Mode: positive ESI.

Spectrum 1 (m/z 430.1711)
89.060(29)(C4H9O2+) 125.060(13)(C7H9O2+) 133.086(22)(C6H13O3+) 157.101(16)(C12H13+) 187.111(14)(C13H15O+)
229.123(15)(C15H17O2+) 243.102(18) 257.117(20)(C16H17O3+) 259.133(15)(C16H19O3+) 275.128(14)(C16H19O4+)
285.112(34)(C17H17O4+) 287.128(19)(C17H19O4+) 289.107(21)(C16H17O5+) 303.123(37)(C17H19O5+) 307.117(18)(C16H19O6+)
313.108(21)(C18H17O5+) 317.101(14) 321.133(22)(C17H21O6+) 327.201(27) 331.117(56)(C18H19O6+ (loss of CH9NO4))
331.154(20) 333.132(15) 335.113(22)(C17H19O7+ (loss of C2H9NO3)) 341.138(13) 349.091(23)(C17H17O8+ (loss of C2H11NO2))
349.128(65)(C18H21O7+ (loss of CH7NO3)) 359.112(35)(C19H19O7+ (loss of H9NO3)) 359.151(15) 367.102(17)(C17H19O9+ (loss of C2H9NO)) 367.142(28)
377.122(71) 377.161(22) 389.121(16) 395.096(19) 395.135(100)(C19H23O9+ (loss of H2O + NH3))
413.146(40)
ID: Likely formula C19H24O10 ([M+NH4]+, ion C19H28NO10+). Estimated probability 0.95. Retention 228 s.

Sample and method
Source given for the study: environmental samples
Acquired on: Q Exactive
Method: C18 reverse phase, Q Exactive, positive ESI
Extract: solid phase extraction (PPL), methanol
Material: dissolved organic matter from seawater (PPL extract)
Title: Lab ETNP 2017 and 2018
Repository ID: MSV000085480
